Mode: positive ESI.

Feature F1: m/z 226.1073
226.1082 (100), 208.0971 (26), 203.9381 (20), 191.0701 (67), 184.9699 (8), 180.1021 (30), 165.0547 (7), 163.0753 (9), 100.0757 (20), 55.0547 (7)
Likely formula C11H15NO4 ([M+H]+, ion C11H16NO4+). (p = 0.84). RT = 1.3 min

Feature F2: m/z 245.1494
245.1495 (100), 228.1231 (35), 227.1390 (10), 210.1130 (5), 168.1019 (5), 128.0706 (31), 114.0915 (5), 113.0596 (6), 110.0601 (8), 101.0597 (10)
The ion is C11H21N2O4+. (p = 0.99). RT = 0.4 min

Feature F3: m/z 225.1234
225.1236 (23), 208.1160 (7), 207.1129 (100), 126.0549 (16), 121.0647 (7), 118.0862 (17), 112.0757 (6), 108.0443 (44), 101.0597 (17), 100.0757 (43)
Likely formula C11H16N2O3 ([M+H]+, ion C11H17N2O3+). (p = 0.85). RT = 0.5 min

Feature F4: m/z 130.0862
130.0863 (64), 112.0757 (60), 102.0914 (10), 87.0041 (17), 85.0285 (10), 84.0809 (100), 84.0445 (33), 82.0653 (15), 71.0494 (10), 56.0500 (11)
The ion is C6H12NO2+. (p = 0.99). RT = 0.4 min

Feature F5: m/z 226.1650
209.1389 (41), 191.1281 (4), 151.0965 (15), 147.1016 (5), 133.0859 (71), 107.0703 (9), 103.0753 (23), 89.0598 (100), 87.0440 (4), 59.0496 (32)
Likely formula C9H20O5 ([M+NH4]+, ion C9H24NO5+). Likely class: Organooxygen compounds. (p = 1.00). RT = 0.8 min.
Possible structures for C9H20O5 [M+NH4]+ (probability): COCCOCCOCCOCCO (45%) | 3-[2-[2-(2-hydroxyethoxy)ethoxy]ethoxy]propan-1-ol, OCCCOCCOCCOCCO (in silico) (5%) | 1-[2-[2-(2-hydroxyethoxy)ethoxy]ethoxy]propan-2-ol, CC(O)COCCOCCOCCO (in silico) (3%) | none of these (47%)

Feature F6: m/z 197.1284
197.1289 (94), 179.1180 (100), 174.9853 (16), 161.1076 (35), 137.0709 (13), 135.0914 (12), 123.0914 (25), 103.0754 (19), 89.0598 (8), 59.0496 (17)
Likely formula C10H16N2O2 ([M+H]+, ion C10H17N2O2+). (p = 0.71). RT = 1.2 min

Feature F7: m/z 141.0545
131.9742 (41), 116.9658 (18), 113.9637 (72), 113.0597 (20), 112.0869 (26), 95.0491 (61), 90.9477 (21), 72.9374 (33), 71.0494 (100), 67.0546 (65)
The ion is C7H9O3+. (p = 0.96). RT = 1.6 min

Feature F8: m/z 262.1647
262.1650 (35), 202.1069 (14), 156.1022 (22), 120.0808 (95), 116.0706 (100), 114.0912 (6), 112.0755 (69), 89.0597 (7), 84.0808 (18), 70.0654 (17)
The ion is C12H24NO5+. (p = 0.97). RT = 2.2 min

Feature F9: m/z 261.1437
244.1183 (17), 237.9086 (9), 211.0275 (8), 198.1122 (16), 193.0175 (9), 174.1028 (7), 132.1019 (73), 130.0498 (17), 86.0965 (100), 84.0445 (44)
C11H20N2O5, seen as [M+H]+. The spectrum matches gamma-Glutamylleucine, CC(C)CC(NC(=O)CCC(N)C(=O)O)C(=O)O (MSI level 2). Stereochemistry is not determined. Class: Carboxylic acids and derivatives. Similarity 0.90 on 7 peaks. RT = 0.9 min

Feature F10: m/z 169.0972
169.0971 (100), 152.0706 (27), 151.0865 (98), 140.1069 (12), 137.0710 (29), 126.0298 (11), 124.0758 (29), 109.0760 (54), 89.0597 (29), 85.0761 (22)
Likely formula C8H12N2O2 ([M+H]+, ion C8H13N2O2+). (p = 0.82). RT = 0.4 min

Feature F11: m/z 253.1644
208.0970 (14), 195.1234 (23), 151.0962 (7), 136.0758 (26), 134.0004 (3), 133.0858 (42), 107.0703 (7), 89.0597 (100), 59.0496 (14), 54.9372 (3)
Likely formula C11H24O6 ([M+H]+, ion C11H25O6+). Likely class: Organooxygen compounds. (p = 0.99). RT = 1.5 min.
Possible structures for C11H24O6 [M+H]+ (probability): CC(CO)OCCOCCOCCOCCO (in silico) (12%) | none of these (88%)

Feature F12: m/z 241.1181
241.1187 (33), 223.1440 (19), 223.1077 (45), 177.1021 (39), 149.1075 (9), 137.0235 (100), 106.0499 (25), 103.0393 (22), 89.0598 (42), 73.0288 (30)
Ion formula probably C11H17N2O4+. (p = 0.88). RT = 1.0 min

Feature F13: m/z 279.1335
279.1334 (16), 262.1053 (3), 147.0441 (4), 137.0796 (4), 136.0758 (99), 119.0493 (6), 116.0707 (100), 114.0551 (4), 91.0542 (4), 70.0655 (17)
tyrosyl-proline, C14H18N2O4, [M+H]+, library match (level 2). SMILES NC(Cc1ccc(O)cc1)C(=O)N1CCCC1C(=O)O. Class: Organic acids and derivatives > Carboxylic acids and derivatives. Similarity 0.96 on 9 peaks. RT = 0.6 min

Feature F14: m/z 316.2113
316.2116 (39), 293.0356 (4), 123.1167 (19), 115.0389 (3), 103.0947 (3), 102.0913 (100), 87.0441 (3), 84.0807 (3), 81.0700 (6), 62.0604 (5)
Likely formula C16H29NO5 ([M+H]+, ion C16H30NO5+). Likely class: Fatty Acyls. (p = 0.91). RT = 1.9 min.
Possible structures for C16H29NO5 [M+H]+ (probability): COC(=O)CCC(=O)OCCN1C(C)(C)CC(O)CC1(C)C (11%) | CC1(C)CC(OC(=O)CCCC(=O)O)CC(C)(C)N1CCO (in silico) (3%) | COC(=O)CCC(=O)OC1CC(C)(C)N(CCO)C(C)(C)C1 (in silico) (3%) | none of these (83%)

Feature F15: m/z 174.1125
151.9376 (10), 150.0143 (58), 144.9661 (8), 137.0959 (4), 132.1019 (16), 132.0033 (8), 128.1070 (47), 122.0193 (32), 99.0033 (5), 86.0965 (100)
Likely formula C8H15NO3 ([M+H]+, ion C8H16NO3+). Likely class: Carboxylic acids and derivatives. (p = 0.98). RT = 2.1 min.
Possible structures for C8H15NO3 [M+H]+ (probability): N-acetyl-l-leucine, CC(=O)NC(CC(C)C)C(=O)O (19%) | N-Acetyl-allo-isoleucine, CCC(C)C(NC(C)=O)C(=O)O (12%) | N-acetyl-d-norleucine, CCCCC(NC(C)=O)C(=O)O (10%) | none of these (59%)

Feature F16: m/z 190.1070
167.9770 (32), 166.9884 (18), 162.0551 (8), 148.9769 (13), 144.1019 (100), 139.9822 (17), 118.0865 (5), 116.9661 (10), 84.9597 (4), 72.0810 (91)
The ion is C8H16NO4+. Likely class: Carboxylic acids and derivatives. (p = 1.00). RT = 1.3 min

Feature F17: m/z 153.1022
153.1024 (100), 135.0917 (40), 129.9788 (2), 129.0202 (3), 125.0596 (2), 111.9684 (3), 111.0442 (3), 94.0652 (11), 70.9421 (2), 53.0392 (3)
Likely formula C8H12N2O ([M+H]+, ion C8H13N2O+). (p = 0.94). RT = 0.9 min.
Possible structures for C8H12N2O [M+H]+ (probability): (3,5,6-trimethylpyrazin-2-yl)methanol, Cc1nc(C)c(CO)nc1C (41%) | (2,4,6-trimethylpyrimidin-5-yl)methanol, Cc1nc(C)c(CO)c(C)n1 (9%) | none of these (50%)

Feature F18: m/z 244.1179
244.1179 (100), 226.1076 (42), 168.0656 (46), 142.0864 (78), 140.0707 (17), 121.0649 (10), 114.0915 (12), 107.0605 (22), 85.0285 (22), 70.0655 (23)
The ion is C11H18NO5+. (p = 0.99). RT = 0.6 min

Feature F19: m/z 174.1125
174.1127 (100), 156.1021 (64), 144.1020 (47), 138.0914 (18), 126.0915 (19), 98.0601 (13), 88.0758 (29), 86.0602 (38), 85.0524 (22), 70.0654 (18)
Likely formula C8H15NO3 ([M+H]+, ion C8H16NO3+). (p = 0.84). RT = 0.4 min

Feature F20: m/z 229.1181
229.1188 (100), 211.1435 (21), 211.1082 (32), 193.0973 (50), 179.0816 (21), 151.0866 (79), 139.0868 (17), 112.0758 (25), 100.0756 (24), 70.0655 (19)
Likely formula C10H16N2O4 ([M+H]+, ion C10H17N2O4+). (p = 0.96). RT = 0.5 min

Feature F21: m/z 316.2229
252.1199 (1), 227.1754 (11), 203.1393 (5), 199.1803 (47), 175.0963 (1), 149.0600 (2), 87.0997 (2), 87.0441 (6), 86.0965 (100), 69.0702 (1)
Likely formula C15H29N3O4 ([M+H]+, ion C15H30N3O4+). Likely class: Polypeptides. (p = 1.00). RT = 1.6 min.
Possible structures for C15H29N3O4 [M+H]+ (probability): Ile-Ile-Ala, CCC(C)C(N)C(=O)NC(C(=O)NC(C)C(=O)O)C(C)CC (9%) | Leu-Leu-Ala, CC(C)CC(N)C(=O)NC(CC(C)C)C(=O)NC(C)C(=O)O (6%) | Ile-Leu-Ala, CCC(C)C(N)C(=O)NC(CC(C)C)C(=O)NC(C)C(=O)O (6%) | Leu-Ile-Ala, CCC(C)C(NC(=O)C(N)CC(C)C)C(=O)NC(C)C(=O)O (5%) | none of these (74%)

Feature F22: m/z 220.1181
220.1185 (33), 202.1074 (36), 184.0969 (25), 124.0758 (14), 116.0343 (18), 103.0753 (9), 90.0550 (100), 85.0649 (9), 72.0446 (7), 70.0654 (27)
C9H17NO5, seen as [M+H]+. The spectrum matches pantothenic acid, N(CCC(=O)O)C(=O)C(O)C(C)(C)CO (MSI level 2). Compound class: Organooxygen compounds. RT = 0.5 min

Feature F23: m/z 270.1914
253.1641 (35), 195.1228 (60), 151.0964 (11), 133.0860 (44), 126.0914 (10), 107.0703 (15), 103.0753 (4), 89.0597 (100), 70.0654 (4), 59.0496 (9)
Likely formula C11H24O6 ([M+NH4]+, ion C11H28NO6+). Likely class: Organooxygen compounds. (p = 0.99). RT = 1.5 min.
Possible structures for C11H24O6 [M+NH4]+ (probability): CC(CO)OCCOCCOCCOCCO (in silico) (10%) | CC(O)COCCOCCOCCOCCO (10%) | 2,5,8,11,14-Pentaoxahexadecan-16-ol, COCCOCCOCCOCCOCCO (7%) | none of these (73%)

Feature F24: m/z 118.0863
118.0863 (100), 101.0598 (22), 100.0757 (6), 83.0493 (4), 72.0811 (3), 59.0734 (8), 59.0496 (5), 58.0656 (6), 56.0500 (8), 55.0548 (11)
Level 3: C5H11NO2 | [M+H]+ | 5-aminopentanoate or isomer | NCCCCC(=O)O The spectrum does not separate it from 3-Amino-2,2-dimethylpropanoic acid (CC(C)(CN)C(=O)O). Compound class: Carboxylic acids and derivatives. RT = 0.6 min

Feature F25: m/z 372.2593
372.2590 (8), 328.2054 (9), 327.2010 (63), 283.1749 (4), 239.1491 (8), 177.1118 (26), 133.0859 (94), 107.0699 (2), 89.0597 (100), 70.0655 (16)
Likely formula C16H34O8 ([M+NH4]+, ion C16H38NO8+). Likely class: Organooxygen compounds. (p = 0.94). RT = 2.2 min.
Possible structures for C16H34O8 [M+NH4]+ (probability): CCOCCOCCOCCOCCOCCOCCOCCO (20%) | none of these (80%)

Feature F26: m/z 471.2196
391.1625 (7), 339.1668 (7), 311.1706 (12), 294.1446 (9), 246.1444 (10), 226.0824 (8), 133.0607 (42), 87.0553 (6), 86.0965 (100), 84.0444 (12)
Likely formula C19H30N6O8 ([M+H]+, ion C19H31N6O8+). Likely class: Polypeptides. (p = 0.99). RT = 0.8 min.
Possible structures for C19H30N6O8 [M+H]+ (probability): CC(C)CC(NC(=O)C(CC(N)=O)NC(=O)C1CCC(=O)N1)C(=O)NC(CC(N)=O)C(=O)O (in silico) (20%) | none of these (80%)

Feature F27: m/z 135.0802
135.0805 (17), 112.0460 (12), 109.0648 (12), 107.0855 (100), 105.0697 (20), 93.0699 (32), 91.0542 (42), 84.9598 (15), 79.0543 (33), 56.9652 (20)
The ion is C9H11O+. (p = 1.00). RT = 1.6 min

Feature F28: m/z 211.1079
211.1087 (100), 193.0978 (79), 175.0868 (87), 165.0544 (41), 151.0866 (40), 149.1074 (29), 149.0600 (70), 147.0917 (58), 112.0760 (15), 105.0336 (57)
Likely formula C10H14N2O3 ([M+H]+, ion C10H15N2O3+). (p = 0.73). RT = 1.3 min

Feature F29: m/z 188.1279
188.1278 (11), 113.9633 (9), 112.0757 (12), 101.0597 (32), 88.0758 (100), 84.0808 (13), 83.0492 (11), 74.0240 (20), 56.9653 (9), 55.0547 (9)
Likely formula C9H17NO3 ([M+H]+, ion C9H18NO3+). (p = 0.96). RT = 1.4 min

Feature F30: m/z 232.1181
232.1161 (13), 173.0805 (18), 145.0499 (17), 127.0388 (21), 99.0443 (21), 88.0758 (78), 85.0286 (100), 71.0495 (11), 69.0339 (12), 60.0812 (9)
The ion is C10H18NO5+. (p = 0.93). RT = 0.7 min

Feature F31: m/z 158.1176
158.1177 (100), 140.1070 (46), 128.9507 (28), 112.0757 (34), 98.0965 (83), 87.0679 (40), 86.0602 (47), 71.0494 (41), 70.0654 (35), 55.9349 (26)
Likely formula C8H15NO2 ([M+H]+, ion C8H16NO2+). (p = 0.74). RT = 0.6 min

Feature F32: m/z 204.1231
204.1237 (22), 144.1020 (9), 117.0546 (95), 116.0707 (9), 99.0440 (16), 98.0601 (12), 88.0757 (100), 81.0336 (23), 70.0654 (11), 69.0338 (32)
The ion is C9H18NO4+. (p = 1.00). RT = 0.4 min

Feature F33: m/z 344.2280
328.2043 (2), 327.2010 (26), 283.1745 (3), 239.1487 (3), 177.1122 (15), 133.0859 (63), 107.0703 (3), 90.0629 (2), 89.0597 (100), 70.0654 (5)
heptaethylene glycol, OCCOCCOCCOCCOCCOCCOCCO; C14H30O8, [M+NH4]+. No standard was run. Likely class: Organooxygen compounds. (p = 0.96). RT = 2.2 min.
Possible structures for C14H30O8 [M+NH4]+ (probability): heptaethylene glycol, OCCOCCOCCOCCOCCOCCOCCO (96%) | none of these (4%)

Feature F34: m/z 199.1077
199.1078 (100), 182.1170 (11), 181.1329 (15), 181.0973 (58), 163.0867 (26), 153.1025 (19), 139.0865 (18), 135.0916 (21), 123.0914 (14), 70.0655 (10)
Likely formula C9H14N2O3 ([M+H]+, ion C9H15N2O3+). (p = 0.84). RT = 0.4 min

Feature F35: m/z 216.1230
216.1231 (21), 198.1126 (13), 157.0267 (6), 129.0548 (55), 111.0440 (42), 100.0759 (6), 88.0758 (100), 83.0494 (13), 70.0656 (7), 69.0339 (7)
Likely formula C10H17NO4 ([M+H]+, ion C10H18NO4+). (p = 0.87). RT = 1.1 min

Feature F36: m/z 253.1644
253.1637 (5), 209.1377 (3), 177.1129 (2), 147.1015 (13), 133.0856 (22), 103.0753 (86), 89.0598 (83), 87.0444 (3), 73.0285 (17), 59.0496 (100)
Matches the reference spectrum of 2,5,8,11,14-Pentaoxahexadecan-16-ol. Formula C11H24O6, ion [M+H]+, structure COCCOCCOCCOCCOCCO. Class: Organic oxygen compounds / Organooxygen compounds. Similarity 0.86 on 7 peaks. RT = 2.0 min

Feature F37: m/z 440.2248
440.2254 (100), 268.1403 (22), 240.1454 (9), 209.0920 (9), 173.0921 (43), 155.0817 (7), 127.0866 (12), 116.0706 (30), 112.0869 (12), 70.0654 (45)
Likely formula C18H29N7O6 ([M+H]+, ion C18H30N7O6+). Likely class: Polypeptides. (p = 0.99). RT = 0.5 min.
Possible structures for C18H29N7O6 [M+H]+ (probability): N=C(N)NCCCC(NC(=O)C1CCC(=O)N1)C(=O)NCC(=O)N1CCCC1C(=O)O (in silico) (21%) | none of these (79%)

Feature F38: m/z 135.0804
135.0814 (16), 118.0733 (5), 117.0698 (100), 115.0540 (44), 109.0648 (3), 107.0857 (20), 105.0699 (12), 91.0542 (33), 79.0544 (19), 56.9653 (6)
The ion is C9H11O+. (p = 1.00). RT = 2.1 min

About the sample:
Source: Homo sapiens
MS platform: Q Exactive
Preparation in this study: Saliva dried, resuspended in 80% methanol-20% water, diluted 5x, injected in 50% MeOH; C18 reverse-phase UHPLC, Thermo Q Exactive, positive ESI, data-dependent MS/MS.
Sample: extract: 80% methanol; material: saliva; time: 10:00 h
Title: SEED - Saliva Dataset
